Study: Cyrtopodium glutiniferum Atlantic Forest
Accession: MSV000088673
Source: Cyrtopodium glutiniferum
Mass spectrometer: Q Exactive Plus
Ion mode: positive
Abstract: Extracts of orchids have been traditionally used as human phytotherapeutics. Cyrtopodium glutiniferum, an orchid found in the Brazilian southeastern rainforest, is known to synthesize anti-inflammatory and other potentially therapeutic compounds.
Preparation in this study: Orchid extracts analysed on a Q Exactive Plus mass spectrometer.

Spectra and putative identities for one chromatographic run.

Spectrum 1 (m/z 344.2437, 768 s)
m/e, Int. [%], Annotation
60.045, 34, C2H6NO+
81.071, 39, C6H9+
89.060, 52, 
93.071, 29, C7H9+
95.086, 38, C7H11+
106.051, 100, C3H8NO3+
121.065, 82, C8H9O+
123.081, 46, C8H11O+
256.105, 26, 
291.196, 82, C18H27O3+ (2 H2O + NH3 lost)
309.206, 35, 
326.235, 39, C18H32NO4+ (H2O lost)
327.200, 48, 
344.247, 32, C18H34NO5+ (precursor)
-> Likely formula C18H33NO5 ([M+H]+, ion C18H34NO5+).

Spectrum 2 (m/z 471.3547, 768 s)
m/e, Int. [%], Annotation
86.097, 100, C5H12N+
137.060, 3, 
145.029, 21, C9H5O2+
177.055, 45, C10H9O3+
199.182, 17, C11H23N2O+
227.176, 17, C12H23N2O2+
245.187, 20, C12H25N2O3+
340.260, 10, 
471.357, 4, C24H47N4O5+ (precursor)
-> Likely formula C24H46N4O5 ([M+H]+, ion C24H47N4O5+).

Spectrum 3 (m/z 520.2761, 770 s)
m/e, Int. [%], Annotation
71.050, 12, C4H7O+
81.071, 24, C6H9+
93.071, 14, C7H9+
105.071, 32, C8H9+
107.086, 15, C8H11+
109.102, 13, C8H13+
125.097, 29, C8H13O+
133.102, 66, C10H13+
143.107, 100, C8H15O2+
144.111, 15, 
147.117, 22, C11H15+
201.164, 12, 
219.175, 60, C15H23O+
237.186, 18, C15H25O2+
-> Likely formula C24H38O11 ([M+NH4]+, ion C24H42NO11+).

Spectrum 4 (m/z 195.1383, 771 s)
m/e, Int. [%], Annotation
67.055, 18, C5H7+
79.055, 21, C6H7+
81.071, 69, C6H9+
89.060, 20, 
93.071, 70, C7H9+
95.086, 43, C7H11+
107.050, 15, C7H7O+ (C5H12O lost)
107.086, 27, C8H11+ (C4H8O2 lost)
133.102, 15, C10H13+ (C2H6O2 lost)
135.117, 100, C10H15+ (C2H4O2 lost)
149.133, 18, C11H17+ (CH2O2 lost)
159.117, 18, C12H15+ (2 H2O lost)
177.128, 38, C12H17O+ (H2O lost)
195.137, 31, C12H19O2+ (precursor)
-> Ion formula C12H19O2+; adduct and structure open.

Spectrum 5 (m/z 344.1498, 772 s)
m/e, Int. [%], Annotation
91.055, 4, 
117.034, 9, C8H5O+
119.050, 3, C8H7O+
145.029, 46, C9H5O2+
146.032, 5, 
149.060, 4, C9H9O2+
151.076, 8, C9H11O2+
177.055, 100, C10H9O3+
178.059, 12, 
344.150, 12, C19H22NO5+ (precursor)
-> [M+H]+, C19H21NO5, COc1cc(C=CC(O)=NCCc2ccc(O)c(OC)c2)ccc1O, n-feruloyl-3-methoxytyramine [level 2]. (Phenylpropanoids and polyketides > Cinnamic acids and derivatives)

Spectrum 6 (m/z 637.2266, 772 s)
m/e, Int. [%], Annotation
107.050, 1, C7H7O+
205.048, 3, C9H10NaO4+
361.107, 2, C20H18NaO5+
377.100, 2, C20H18NaO6+
380.124, 4, C20H21NaO6+•
381.128, 2, 
392.124, 4, C21H21NaO6+•
393.129, 2, 
395.112, 5, C20H20NaO7+
396.115, 1, 
410.135, 13, C21H23NaO7+•
411.138, 5, 
441.096, 2, 
637.227, 100, C32H38NaO12+ (precursor)
-> Likely formula C32H38O12 ([M+Na]+, ion C32H38NaO12+).
Possible structures for C32H38O12 [M+Na]+ (probability): COc1cc(C(O)C(CO)Oc2c(OC)cc(C3Oc4c(OC)cc(C=CCO)cc4C3CO)cc2OC)cc(OC)c1O (in silico), p=0.19; other, p=0.81

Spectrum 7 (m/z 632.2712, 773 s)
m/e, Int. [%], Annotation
111.045, 31, C6H7O2+
121.029, 15, C7H5O2+
125.060, 24, C7H9O2+
149.060, 22, C9H9O2+
153.055, 100, C8H9O3+
167.071, 14, C9H11O3+
191.071, 18, C11H11O3+
209.081, 64, C11H13O4+
307.098, 18, C19H15O4+
325.108, 46, C19H17O5+
339.124, 40, C20H19O5+
357.135, 57, C20H21O6+
369.135, 17, C21H21O6+
387.146, 20, C21H23O7+
-> Likely formula C32H38O12 ([M+NH4]+, ion C32H42NO12+).
Possible structures for C32H38O12 [M+NH4]+ (probability): buddlenol C, COc1cc(C(O)C(CO)Oc2c(OC)cc(C3OCC4C(c5cc(OC)c(O)c(OC)c5)OCC34)cc2OC)ccc1O, p=0.10; other, p=0.90

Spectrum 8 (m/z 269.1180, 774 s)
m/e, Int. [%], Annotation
67.055, 45, C5H7+
81.071, 51, C6H9+
93.070, 25, C7H9+
95.086, 51, C7H11+
107.050, 43, C7H7O+
109.102, 26, 
121.065, 100, C8H9O+
126.056, 48, 
161.060, 70, C10H9O2+
186.068, 25, C12H10O2+•
251.164, 37, 
251.202, 40, 
254.058, 48, 
269.114, 56, 
-> Likely formula C17H16O3 ([M+H]+, ion C17H17O3+).

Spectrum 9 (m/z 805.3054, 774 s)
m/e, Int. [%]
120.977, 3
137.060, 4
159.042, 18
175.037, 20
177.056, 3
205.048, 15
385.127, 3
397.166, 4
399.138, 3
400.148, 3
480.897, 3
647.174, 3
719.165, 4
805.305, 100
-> No annotation.

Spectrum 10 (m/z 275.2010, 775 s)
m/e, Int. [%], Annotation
67.055, 10, C5H7+
79.055, 9, C6H7+
81.071, 13, C6H9+
91.055, 16, C7H7+
93.071, 9, C7H9+
95.086, 11, C7H11+
105.071, 23, C8H9+
119.086, 17, C9H11+
131.086, 10, C10H11+
133.102, 20, C10H13+
145.102, 9, C11H13+
147.117, 15, C11H15+
257.190, 8, C18H25O+ (H2O lost)
275.201, 100, C18H27O2+ (precursor)
-> Ion formula C18H27O2+; adduct and structure open. Class: Fatty Acyls.

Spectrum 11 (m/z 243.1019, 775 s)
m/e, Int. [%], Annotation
91.055, 20, C7H7+
105.071, 11, C8H9+
107.050, 12, C7H7O+
119.050, 20, C8H7O+
121.065, 29, C8H9O+
123.045, 9, C7H7O2+
133.065, 25, C9H9O+
149.060, 18, C9H9O2+ (C6H6O lost)
165.070, 9, C13H9+ (C2H6O3 lost)
183.081, 7, C13H11O+ (C2H4O2 lost)
210.068, 5, C14H10O2+•
211.076, 5, C14H11O2+ (CH4O lost)
228.079, 5, C14H12O3+•
243.102, 100, C15H15O3+ (precursor)
-> Ion formula C15H15O3+; adduct and structure open. Class: Stilbenes.

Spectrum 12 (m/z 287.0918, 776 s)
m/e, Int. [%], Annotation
81.071, 9, C6H9+
93.070, 4, C7H9+
95.086, 8, 
107.086, 4, C8H11+
109.101, 5, 
147.117, 6, 
165.128, 4, 
247.092, 32, 
251.201, 4, 
253.144, 10, 
269.082, 100, C16H13O4+ (H2O lost)
270.085, 25, 
270.171, 5, 
287.093, 6, C16H15O5+ (precursor)
-> Likely formula C16H14O5 ([M+H]+, ion C16H15O5+).

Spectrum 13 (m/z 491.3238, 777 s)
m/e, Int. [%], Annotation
70.066, 7, C4H8N+
72.082, 39, C4H10N+
86.097, 100, C5H12N+
107.049, 26, C7H7O+
109.971, 5, 
120.081, 77, C8H10N+
121.084, 7, 
177.055, 24, C10H9O3+
231.171, 28, C11H23N2O3+
233.165, 31, C14H21N2O+
261.161, 34, C15H21N2O2+
341.099, 5, 
360.228, 38, 
491.324, 11, C26H43N4O5+ (precursor)
-> Likely formula C26H42N4O5 ([M+H]+, ion C26H43N4O5+). Class: Polypeptides.

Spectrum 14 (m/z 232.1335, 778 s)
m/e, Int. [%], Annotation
57.071, 53, C4H9+
72.045, 10, C3H6NO+
85.066, 14, C5H9O+
86.097, 20, C5H12N+
132.048, 16, 
143.086, 16, C11H11+ (C3H7NO2 lost)
149.075, 32, 
156.102, 100, C8H14NO2+ (C6H4 lost)
173.073, 9, 
186.128, 9, C13H16N+ (CH2O2 lost)
187.087, 13, 
214.124, 21, C14H16NO+ (H2O lost)
215.083, 24, 
232.134, 63, C14H18NO2+ (precursor)
-> Ion formula C14H18NO2+; adduct and structure open.

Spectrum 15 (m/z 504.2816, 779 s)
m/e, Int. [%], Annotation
85.029, 9, C4H5O2+
95.086, 8, C7H11+
105.070, 18, C8H9+
109.102, 16, C8H13+
119.086, 29, C9H11+
127.039, 8, C6H7O3+
133.101, 16, C10H13+
137.060, 20, C8H9O2+
147.117, 73, C11H15+
203.180, 100, C15H23+
204.183, 14, 
221.190, 38, C15H25O+
222.193, 8, 
284.098, 16, 
-> Likely formula C24H38O10 ([M+NH4]+, ion C24H42NO10+). Class: Prenol lipids.

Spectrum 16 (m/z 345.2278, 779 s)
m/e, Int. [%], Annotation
81.071, 11, C6H9+
93.071, 10, C7H9+
95.086, 13, C7H11+
107.050, 15, C7H7O+
121.065, 11, C8H9O+
123.081, 45, C8H11O+
130.123, 12, 
149.097, 27, C10H13O+
178.059, 11, 
273.185, 11, 
291.196, 100, C18H27O3+ (3 H2O lost)
292.200, 23, 
309.206, 17, 
327.215, 17, 
-> Likely formula C18H32O6 ([M+H]+, ion C18H33O6+).
Possible structures for C18H32O6 [M+H]+ (probability): delta14-10-PhytoF, CCC(O)C=CC1OC(C(O)CCCCCCCC(=O)O)CC1O, p=0.07; FA 18:2+4O, CCC(O)C1CC(O)C(C=CC(O)CCCCCCCC(=O)O)O1, p=0.06; delta10-13-PhytoF, CCC1OC(C(O)C=CC(O)CCCCCCCC(=O)O)CC1O, p=0.04; delta14-9-PhytoF, CCC(O)C=CC(O)C1CC(O)C(CCCCCCCC(=O)O)O1, p=0.04; other, p=0.79

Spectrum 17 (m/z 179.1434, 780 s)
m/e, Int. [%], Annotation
81.071, 50, C6H9+ (C6H10O lost)
84.045, 48, 
85.029, 52, 
91.055, 80, C7H7+ (C5H12O lost)
95.086, 69, C7H11+ (C5H8O lost)
105.071, 66, C8H9+ (C4H10O lost)
119.086, 75, C9H11+ (C3H8O lost)
134.061, 66, 
147.045, 57, 
152.071, 55, 
161.133, 100, C12H17+ (H2O lost)
162.076, 56, 
162.091, 49, 
179.143, 99, C12H19O+ (precursor)
-> Ion formula C12H19O+; adduct and structure open.

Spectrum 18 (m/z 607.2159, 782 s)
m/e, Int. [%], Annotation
361.105, 2, 
362.111, 1, 
365.099, 1, 
377.100, 2, 
379.117, 1, C20H20NaO6+
380.124, 4, C20H21NaO6+•
381.129, 1, 
392.124, 5, C21H21NaO6+•
393.130, 1, 
395.112, 6, C20H20NaO7+
396.116, 1, 
410.135, 13, C21H23NaO7+•
411.139, 4, 
607.217, 100, C31H36NaO11+ (precursor)
-> Likely formula C31H36O11 ([M+Na]+, ion C31H36NaO11+). Class: 2-arylbenzofuran flavonoids.
Possible structures for C31H36O11 [M+Na]+ (probability): buddlenol B, COc1cc(C(O)C(CO)Oc2c(OC)cc(C3Oc4c(OC)cc(C=CCO)cc4C3CO)cc2OC)ccc1O, p=0.47; other, p=0.53

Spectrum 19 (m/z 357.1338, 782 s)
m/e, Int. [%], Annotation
121.029, 23, C7H5O2+
181.050, 8, C9H9O4+
225.091, 6, C15H13O2+
239.071, 7, C15H11O3+
247.097, 19, C14H15O4+
253.087, 17, C16H13O3+
254.093, 8, 
269.118, 8, C17H17O3+ (C3H4O3 lost)
282.089, 5, 
297.113, 19, 
325.108, 37, C19H17O5+ (CH4O lost)
326.112, 10, 
329.139, 11, C19H21O5+ (CO lost)
357.134, 100, C20H21O6+ (precursor)
-> Ion formula C20H21O6+; adduct and structure open.

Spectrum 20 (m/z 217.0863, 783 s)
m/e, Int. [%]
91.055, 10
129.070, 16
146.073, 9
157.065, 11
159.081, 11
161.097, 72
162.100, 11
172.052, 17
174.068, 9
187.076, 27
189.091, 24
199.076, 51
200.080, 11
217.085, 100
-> Not annotated.

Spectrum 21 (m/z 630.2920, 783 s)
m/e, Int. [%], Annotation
111.045, 27, C6H7O2+
125.060, 18, C7H9O2+
137.060, 17, C8H9O2+
153.055, 100, C8H9O3+
167.071, 36, C9H11O3+
181.050, 60, C9H9O4+
325.108, 72, 
326.112, 19, 
339.124, 20, C20H19O5+
357.134, 99, 
358.137, 19, 
387.145, 75, C21H23O7+
388.148, 18, 
415.140, 40, C22H23O8+
-> Likely formula C33H40O11 ([M+NH4]+, ion C33H44NO11+).

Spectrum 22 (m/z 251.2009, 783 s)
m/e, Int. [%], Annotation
67.055, 66, C5H7+
79.055, 23, C6H7+
81.034, 24, C5H5O+
81.071, 74, C6H9+
93.071, 24, C7H9+
95.086, 100, C7H11+
98.985, 26, 
105.070, 21, C8H9+
107.086, 21, C8H11+
109.102, 60, C8H13+
215.082, 33, 
233.092, 28, 
233.154, 27, 
251.201, 62, C16H27O2+ (precursor)
-> Ion formula C16H27O2+; adduct and structure open.

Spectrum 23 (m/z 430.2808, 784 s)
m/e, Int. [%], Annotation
56.050, 49, C3H6N+
81.071, 35, C6H9+
93.070, 21, C7H9+
95.050, 20, C6H7O+
95.086, 21, C7H11+
102.056, 100, C4H8NO2+
107.086, 20, C8H11+
125.097, 63, C8H13O+
275.201, 44, 
293.211, 29, 
376.249, 78, C22H34NO4+ (3 H2O lost)
377.251, 24, 
394.261, 68, C22H36NO5+ (2 H2O lost)
412.270, 54, C22H38NO6+ (H2O lost)
-> Likely formula C22H39NO7 ([M+H]+, ion C22H40NO7+).

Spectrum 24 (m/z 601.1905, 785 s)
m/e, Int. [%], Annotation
59.050, 3, 
85.029, 4, C4H5O2+
97.029, 6, C5H5O2+
107.050, 85, C7H7O+
108.053, 6, 
127.039, 4, C6H7O3+
145.050, 3, 
153.055, 9, C8H9O3+
247.058, 46, C11H12NaO5+
248.061, 6, 
271.080, 13, C10H16NaO7+
325.109, 5, C19H17O5+
357.133, 5, C18H22NaO6+
601.191, 100, C28H34NaO13+ (precursor)
-> Likely formula C28H34O13 ([M+Na]+, ion C28H34NaO13+). Class: Organooxygen compounds.

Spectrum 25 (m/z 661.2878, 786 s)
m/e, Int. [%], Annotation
124.076, 16, C7H10NO+
136.076, 15, C8H10NO+
164.071, 31, C9H10NO2+
172.040, 30, C10H6NO2+
182.082, 18, C9H12NO3+
190.050, 19, C10H8NO3+
204.066, 100, C11H10NO3+
205.070, 10, 
297.125, 10, C17H17N2O3+
325.119, 39, C18H17N2O4+
343.130, 21, 
357.145, 31, 
629.263, 21, C34H37N4O8+ (CH4O lost)
630.265, 12, 
-> Likely formula C35H40N4O9 ([M+H]+, ion C35H41N4O9+). Class: Tetrapyrroles and derivatives.

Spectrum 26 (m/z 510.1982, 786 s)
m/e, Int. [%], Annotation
107.050, 19, C7H7O+
165.070, 6, C13H9+
183.081, 10, C13H11O+
211.076, 24, C14H11O2+
212.080, 7, 
239.071, 9, C15H11O3+
240.077, 8, 
256.074, 10, C15H12O4+•
271.096, 13, 
299.092, 35, C17H15O5+
300.098, 13, 
331.119, 100, C18H19O6+
331.248, 6, 
332.122, 24, 
-> Likely formula C24H28O11 ([M+NH4]+, ion C24H32NO11+).

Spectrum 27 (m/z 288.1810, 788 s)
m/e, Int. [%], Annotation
67.055, 37, C5H7+
69.071, 47, C5H9+
81.071, 41, C6H9+
90.056, 92, C3H8NO2+
95.086, 69, C7H11+
97.065, 40, C6H9O+
107.086, 39, C8H11+
135.117, 43, C10H15+
224.165, 48, C13H22NO2+ (CH2O2 + H2O lost)
242.176, 100, C13H24NO3+ (CH2O2 lost)
243.178, 45, 
244.181, 46, 
270.171, 96, C14H24NO4+ (H2O lost)
271.173, 52, 
-> Likely formula C14H25NO5 ([M+H]+, ion C14H26NO5+).
Possible structures for C14H25NO5 [M+H]+ (probability): CC(NC(=O)CCCCCCCCCC(=O)O)C(=O)O (in silico), p=0.12; other, p=0.88

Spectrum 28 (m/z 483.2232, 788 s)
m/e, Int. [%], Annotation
69.034, 3, 
85.029, 9, C4H5O2+
127.040, 5, C6H7O3+
147.081, 9, C10H11O+
159.117, 7, C12H15+
161.097, 5, C11H13O+
173.133, 3, 
175.112, 3, 
175.149, 6, C13H19+
199.149, 3, 
217.159, 13, C15H21O+
235.170, 100, C15H23O2+
236.173, 18, 
483.222, 9, C24H35O10+ (precursor)
-> Ion formula C24H35O10+; adduct and structure open. Class: Prenol lipids.

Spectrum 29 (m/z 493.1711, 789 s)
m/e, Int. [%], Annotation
81.070, 6, C6H9+
95.086, 6, C7H11+
107.050, 100, C7H7O+
108.053, 14, 
121.102, 5, C9H13+
167.071, 6, C9H11O3+
211.076, 7, C14H11O2+
277.218, 4, 
295.227, 5, 
299.093, 14, C17H15O5+
300.098, 4, 
315.087, 4, 
331.118, 27, 
453.177, 6, 
-> Ion formula C24H29O11+; adduct and structure open.

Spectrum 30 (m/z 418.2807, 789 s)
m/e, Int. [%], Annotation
60.045, 55, C2H6NO+
67.055, 14, C5H7+
81.071, 16, C6H9+
88.040, 15, C3H6NO2+
93.071, 12, C7H9+
95.086, 14, C7H11+
106.051, 100, C3H8NO3+
107.086, 12, C8H11+
121.102, 10, C9H13+
181.050, 11, C9H9O4+
364.249, 23, 
382.260, 35, 
383.263, 16, 
400.270, 23, C21H38NO6+ (H2O lost)
-> Likely formula C21H39NO7 ([M+H]+, ion C21H40NO7+). Class: Carboxylic acids and derivatives.

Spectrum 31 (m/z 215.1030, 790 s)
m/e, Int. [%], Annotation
74.097, 9, C4H12N+
80.050, 21, C5H6N+
81.034, 20, C5H5O+
86.097, 22, C5H12N+
98.985, 12, 
104.108, 10, 
105.071, 100, C8H9+
106.074, 11, 
132.102, 10, C6H14NO2+ (C3HNO2 lost)
137.060, 52, C8H9O2+ (CH6N2O2 lost)
137.071, 28, C7H9N2O+ (C2H6O3 lost)
179.082, 10, C9H11N2O2+ (2 H2O lost)
197.093, 10, C9H13N2O3+ (H2O lost)
215.105, 43, C9H15N2O4+ (precursor)
-> Likely formula C9H14N2O4 ([M+H]+, ion C9H15N2O4+).

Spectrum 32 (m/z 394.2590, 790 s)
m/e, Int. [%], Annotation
74.061, 8, C3H8NO+
81.071, 4, 
85.029, 9, C4H5O2+
91.055, 7, C7H7+
105.071, 62, C8H9+
106.074, 7, 
107.050, 30, C7H7O+
120.066, 9, C4H10NO3+
137.060, 50, C8H9O2+
138.063, 4, 
215.107, 100, C14H15O2+
216.111, 25, 
376.248, 7, 
-> Tentative composition C22H36NO5+.

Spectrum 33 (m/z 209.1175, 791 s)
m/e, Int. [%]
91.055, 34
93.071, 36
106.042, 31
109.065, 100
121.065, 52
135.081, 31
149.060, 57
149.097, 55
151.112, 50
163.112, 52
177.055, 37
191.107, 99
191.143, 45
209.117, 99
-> No confident match or formula.
